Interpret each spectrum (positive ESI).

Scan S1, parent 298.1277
87.0319  12
103.0550  14 "C8H7+"
105.0701  13 "C8H9+"
107.0493  10 "C7H7O+"
120.0813  50 "C8H10N+"
130.0651  19 "C9H8N+"
131.0567  22
132.0810  45 "C9H10N+"
134.0957  11 "C9H12N+"
144.0810  21 "C10H10N+"
156.0800  20 "C11H10N+"
162.0905  11 "C10H12NO+"
168.0798  7 "C12H10N+"
170.0969  8 "C12H12N+"
190.0826  6
198.0916  14 "C13H12NO+"
216.1022  17 "C13H14NO2+ (loss of CH6O4)"
234.1115  100 "C13H16NO3+ (loss of CH2O2 + H2O)"
235.1142  15
262.1063  32 "C14H16NO4+ (loss of 2 H2O)"
263.1097  7
280.1137  9
Call: Ion C14H20NO6+, likely [M+H]+ of C14H19NO6; structure open. Class: Carboxylic acids and derivatives. It comes off at 37 s.
Candidates for C14H19NO6 [M+H]+, with the chance of each: 28% O=C(O)C(Cc1ccccc1)NCC1(O)OCC(O)C1O | 5% O=CC(NC(Cc1ccccc1)C(=O)O)C(O)C(O)CO (in silico) | 3% O=C(O)C(Cc1ccccc1)N=CC(O)C(O)C(O)CO (in silico) | 64% not listed

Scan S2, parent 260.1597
83.0605  20 "C4H7N2+"
84.0454  98 "C4H6NO+"
84.0826  26
86.0972  100 "C5H12N+"
91.0556  18
101.0697  30 "C4H9N2O+"
102.0560  25 "C4H8NO2+"
110.0704  20 "C5H8N3+"
112.0859  21 "C5H10N3+"
122.0676  17
129.0665  26 "C5H9N2O2+"
130.0491  27 "C5H8NO3+"
132.1009  69 "C6H14NO2+"
133.1073  17
143.1171  36 "C7H15N2O+"
146.0560  22 "C4H8N3O3+"
196.1438  43 "C10H18N3O+ (loss of CH2O2 + H2O)"
197.1268  78 "C10H17N2O2+ (loss of CH5NO2)"
198.1295  23
216.1214  27 "C10H18NO4+ (loss of CH4N2)"
234.9489  21
242.1501  69 "C11H20N3O3+ (loss of H2O)"
Call: Ion C11H22N3O4+, likely [M+H]+ of C11H21N3O4; structure open. Class: Carboxylic acids and derivatives. It comes off at 37 s.
Candidates for C11H21N3O4 [M+H]+, with the chance of each: 54% Gln-Leu, CC(C)CC(NC(=O)C(N)CCC(N)=O)C(=O)O | 5% Gln-Ile, CCC(C)C(NC(=O)C(N)CCC(N)=O)C(=O)O | 41% not listed

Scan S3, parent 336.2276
100.0761  6 "C5H10NO+"
107.0494  39 "C7H7O+"
108.0548  7
110.0698  4
114.0920  4
119.0493  3
120.0816  5 "C8H10N+"
121.0807  4
136.0742  10
149.0594  14 "C9H9O2+"
171.1481  4
206.1167  100 "C12H16NO2+"
207.1202  10
336.2271  6 "C18H30N3O3+ precursor"
Call: Ion C18H30N3O3+, likely [M+H]+ of C18H29N3O3; structure open. Class: Phenols. It comes off at 81 s.
Candidates for C18H29N3O3 [M+H]+, with the chance of each: 22% CC(=O)NCCCCNCCCNC(=O)CCc1ccc(O)cc1 (in silico) | 78% not listed

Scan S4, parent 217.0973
84.0812  4
91.0540  5 "C7H7+"
103.0549  6 "C8H7+"
107.0473  5
109.0747  4 "C6H9N2+"
116.0316  3
117.0679  5
130.0660  4 "C9H8N+ (loss of C3H5NO2)"
134.9423  4
143.0730  13
144.0800  100 "C10H10N+ (loss of C2H3NO2)"
145.0845  8
158.9223  4
161.0456  4
162.0544  14 "C9H8NO2+ (loss of C3H5N)"
174.0208  4
186.9257  5
192.0085  4
194.9422  8
202.0146  5
210.0473  4
213.9593  3
Call: Ion C12H13N2O2+, likely [M+H]+ of C12H12N2O2; structure open. It comes off at 91 s.

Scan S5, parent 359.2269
83.0601  24 "C4H7N2+"
84.0457  28 "C4H6NO+"
86.0961  17 "C5H12N+"
113.0713  15 "C5H9N2O+"
116.0713  19 "C5H10NO2+"
129.0665  17 "C5H9N2O2+"
138.0913  28 "C8H12NO+"
141.0669  12 "C6H9N2O2+"
152.1077  32 "C9H14NO+"
156.1023  10 "C8H14NO2+"
169.1323  17 "C9H17N2O+"
182.1290  20 "C9H16N3O+"
183.1122  27 "C9H15N2O2+"
196.1435  100 "C10H18N3O+"
197.1278  68 "C10H17N2O2+"
198.1312  19
200.1350  15
214.1531  36 "C10H20N3O2+"
215.1366  22
224.1397  25 "C11H18N3O2+"
229.1196  16 "C10H17N2O4+"
341.2087  11
Call: Ion C16H31N4O5+, likely [M+H]+ of C16H30N4O5; structure open. It comes off at 135 s.
Candidates for C16H30N4O5 [M+H]+, with the chance of each: 14% Gln-Leu-Val, CC(C)CC(NC(=O)C(N)CCC(N)=O)C(=O)NC(C(=O)O)C(C)C | 4% Gln-Ile-Val, CCC(C)C(NC(=O)C(N)CCC(N)=O)C(=O)NC(C(=O)O)C(C)C | 82% not listed

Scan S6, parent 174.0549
90.0519  3
91.0542  7 "C7H7+ (loss of C3HNO2)"
101.0367  5
102.0470  4
104.0501  12 "C7H6N+ (loss of C3H2O2)"
105.0547  3
106.9918  3
117.0568  7
118.0648  7 "C8H8N+ (loss of C2O2)"
119.0509  5
128.0491  100 "C9H6N+ (loss of CH2O2)"
129.0518  19
130.0633  6
132.0440  46 "C8H6NO+ (loss of C2H2O)"
133.0496  12
145.0527  3
146.0593  43 "C9H8NO+ (loss of CO)"
147.0630  6
Call: Composition C10H8NO2+; not identified further. It comes off at 153 s.
Candidates for C10H9NO3 [M+H-H2O]+, with the chance of each: 30% (2-oxo-2,3-dihydro-1H-indol-3-yl)acetic acid, O=C(O)CC1C(O)=Nc2ccccc21 | 70% not listed

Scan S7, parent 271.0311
84.0821  5
92.0500  44 "C6H6N+"
93.0542  9
93.0687  4
105.0692  4
106.0709  4
107.0837  5
108.0442  100 "C6H6NO+"
109.0464  6
110.0672  6
116.0269  8 "C3H6N3S+"
119.0854  4
120.0788  4
133.1008  4
156.0108  41 "C6H6NO2S+"
157.0136  9
179.1065  4
202.0173  4
202.0645  5
209.1066  7
210.1160  4
220.0259  7
Call: [M+H]+ of C9H10N4O2S2. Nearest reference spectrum sulfamethizole, Cc1nnc(NS(=O)(=O)c2ccc(N)cc2)s1; the fit is partial, so an isomer is as likely. Compound class: Benzenoids > Benzene and substituted derivatives. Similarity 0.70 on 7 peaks. It comes off at 162 s.

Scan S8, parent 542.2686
86.0979  30
120.0814  33 "C8H10N+"
166.0853  38 "C9H12NO2+"
184.0606  32 "C8H10NO4+"
187.1435  69 "C9H19N2O2+"
200.0904  75 "C9H14NO4+"
211.1432  33 "C11H19N2O2+"
215.1378  34 "C10H19N2O3+"
218.1020  57 "C9H16NO5+"
221.1264  49
229.1541  40 "C11H21N2O3+"
236.1102  34
251.1395  42 "C13H19N2O3+"
261.1225  29 "C14H17N2O3+"
265.1526  100
269.1479  50 "C13H21N2O4+"
279.1313  52
279.1700  82 "C15H23N2O3+"
293.1485  41 "C15H21N2O4+"
295.1633  95 "C15H23N2O4+"
313.1749  82 "C15H25N2O5+"
458.2278  53 "C24H32N3O6+ (loss of CH8O4)"
Call: Ion C25H40N3O10+, likely [M+H]+ of C25H39N3O10; structure open. It comes off at 184 s.
Candidates for C25H39N3O10 [M+H]+, with the chance of each: 18% CC(C)CC(NC(=O)C(NCC(=O)C(O)C(O)C(O)CO)C(C)O)C(=O)NC(Cc1ccccc1)C(=O)O (in silico) | 3% CCC(C)C(NC(=O)C(NCC(=O)C(O)C(O)C(O)CO)C(C)O)C(=O)NC(Cc1ccccc1)C(=O)O (in silico) | 79% not listed

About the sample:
Sample origin: Mus musculus
Acquired on: maXis
Sample: material: feces; treatment stage: Treatment; method: C18 reverse phase, positive ESI LC-MS/MS; time: day of treatment: d4; treatment: 6SL in drinking water
Accession: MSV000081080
